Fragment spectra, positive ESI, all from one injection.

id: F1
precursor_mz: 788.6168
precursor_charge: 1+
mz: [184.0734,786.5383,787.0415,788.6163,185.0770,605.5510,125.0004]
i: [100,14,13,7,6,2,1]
ann: ["C5H15NO4P+",null,null,"C44H87NO8P+ (precursor)",null,null,null]
-> Lipid: PC 36:1 (C44H86NO8P, [M+H]+). Retention time: 606 s.

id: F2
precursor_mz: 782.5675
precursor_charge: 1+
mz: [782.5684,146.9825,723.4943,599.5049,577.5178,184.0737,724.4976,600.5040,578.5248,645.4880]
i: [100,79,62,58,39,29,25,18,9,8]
ann: ["C42H82NNaO8P+ (precursor)","C2H5NaO4P+","C39H73NaO8P+ loss of C3H9N","C39H67O4+",null,null,null,null,null,null]
-> [M+Na]+ of PC 34:1, C42H82NO8P. Retention time: 786 s.

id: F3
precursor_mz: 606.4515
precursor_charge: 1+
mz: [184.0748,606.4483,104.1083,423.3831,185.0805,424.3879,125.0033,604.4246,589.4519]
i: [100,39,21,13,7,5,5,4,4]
ann: [null,"C32H65NO7P+ (precursor)",null,"C27H51O3+",null,null,null,null,null]
-> LPC 24:1, C32H64NO7P, [M+H]+; lysophosphatidylcholine by its class-specific fragments. Retention time: 547 s.

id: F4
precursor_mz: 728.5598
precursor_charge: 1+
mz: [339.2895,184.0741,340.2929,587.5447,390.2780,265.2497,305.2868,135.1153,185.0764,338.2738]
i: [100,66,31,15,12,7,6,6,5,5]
ann: ["C21H39O3+","C5H15NO4P+",null,null,"C20H41NO4P+",null,null,null,null,null]
-> Composition C41H79NO7P+; not identified further. Retention time: 594 s.

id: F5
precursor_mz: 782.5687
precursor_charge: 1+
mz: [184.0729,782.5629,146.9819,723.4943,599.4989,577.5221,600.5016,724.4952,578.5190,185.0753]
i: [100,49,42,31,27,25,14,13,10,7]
ann: [null,"C42H82NNaO8P+ (precursor)","C2H5NaO4P+","C39H73NaO8P+ loss of C3H9N",null,null,null,null,null,null]
-> Composition C42H82NNaO8P+; not identified further. Retention time: 645 s.

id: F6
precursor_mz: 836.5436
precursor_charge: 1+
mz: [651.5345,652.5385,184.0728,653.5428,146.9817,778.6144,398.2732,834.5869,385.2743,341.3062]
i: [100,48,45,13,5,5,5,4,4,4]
ann: [null,null,"C5H15NO4P+",null,null,null,null,null,"C25H37O3+","C21H41O3+"]
-> Likely formula C46H78NO10P ([M+H]+, ion C46H79NO10P+). Retention time: 535 s.

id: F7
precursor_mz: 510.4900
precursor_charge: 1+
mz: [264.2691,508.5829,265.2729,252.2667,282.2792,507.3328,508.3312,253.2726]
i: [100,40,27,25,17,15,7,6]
ann: ["C18H34N+",null,null,null,"C18H36NO+",null,null,null]
-> Fragments are those of a ceramide. Mass fits Cer 18:1;O2/14:0, C32H63NO3, as [M+H]+. Double-bond positions are not determined. Retention time: 650 s.

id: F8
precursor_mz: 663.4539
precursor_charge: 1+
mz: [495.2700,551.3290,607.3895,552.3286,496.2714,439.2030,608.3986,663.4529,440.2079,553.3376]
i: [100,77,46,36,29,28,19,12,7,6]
ann: [null,"C34H48O4P+","C38H56O4P+ loss of C4H8",null,null,"C26H32O4P+","C38H57O4P+•","C42H64O4P+ (precursor)",null,null]
-> C42H63O4P, seen as [M+H]+. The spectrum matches Tris(2,4-di-tert-butylphenyl)phosphate, CC(C)(C)c1ccc(OP(=O)(Oc2ccc(C(C)(C)C)cc2C(C)(C)C)Oc2ccc(C(C)(C)C)cc2C(C)(C)C)c(C(C)(C)C)c1 (MSI level 2). Retention time: 710 s.

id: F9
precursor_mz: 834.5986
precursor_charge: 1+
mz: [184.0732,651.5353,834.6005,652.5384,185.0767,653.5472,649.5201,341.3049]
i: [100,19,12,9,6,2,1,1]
ann: ["C5H15NO4P+",null,"C48H85NO8P+ (precursor)",null,null,null,null,null]
-> Fragments are those of a phosphatidylcholine. Mass fits PC 40:6, C48H84NO8P, as [M+H]+. Only the total of carbons and double bonds is known. Retention time: 576 s.

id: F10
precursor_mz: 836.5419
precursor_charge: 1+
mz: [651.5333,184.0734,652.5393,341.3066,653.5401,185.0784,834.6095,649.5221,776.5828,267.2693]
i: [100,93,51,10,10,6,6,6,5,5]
ann: [null,null,null,"C21H41O3+",null,null,null,"C43H69O4+",null,"C18H35O+"]
-> Lipid: PS 40:6 (C46H78NO10P, [M+H]+). Sum composition; the individual chains are not resolved. Retention time: 567 s.

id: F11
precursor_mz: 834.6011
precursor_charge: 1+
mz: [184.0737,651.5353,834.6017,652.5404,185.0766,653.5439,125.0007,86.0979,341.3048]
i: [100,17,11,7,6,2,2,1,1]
ann: ["C5H15NO4P+",null,"C48H85NO8P+ (precursor)",null,null,null,null,null,null]
-> [M+H]+ of PC 40:6, C48H84NO8P (rule-based lipid annotation). Retention time: 578 s.

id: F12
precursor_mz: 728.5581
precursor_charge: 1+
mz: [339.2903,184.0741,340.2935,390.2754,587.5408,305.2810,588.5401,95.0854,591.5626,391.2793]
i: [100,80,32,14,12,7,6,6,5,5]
ann: ["C21H39O3+","C5H15NO4P+",null,null,"C39H71O3+",null,null,"C7H11+",null,null]
-> Composition C41H79NO7P+; not identified further. Class: Glycerophospholipids. Retention time: 596 s.

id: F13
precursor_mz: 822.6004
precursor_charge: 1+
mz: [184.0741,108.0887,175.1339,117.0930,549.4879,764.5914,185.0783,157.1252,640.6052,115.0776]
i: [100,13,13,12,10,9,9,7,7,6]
ann: ["C5H15NO4P+",null,"C9H19O3+",null,"C35H65O4+",null,null,null,"C43H78NO2+",null]
-> Composition C47H85NO8P+; not identified further. Retention time: 632 s.

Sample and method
Source given for the study: food metagenome
Acquired on: maXis
Study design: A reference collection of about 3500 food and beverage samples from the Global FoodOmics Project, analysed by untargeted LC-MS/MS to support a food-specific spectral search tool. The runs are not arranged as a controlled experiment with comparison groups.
Extract: ethanol
Method: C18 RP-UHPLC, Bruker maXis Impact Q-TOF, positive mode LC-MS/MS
Material: food and beverage
Project: Global Foodomics dataset 3500
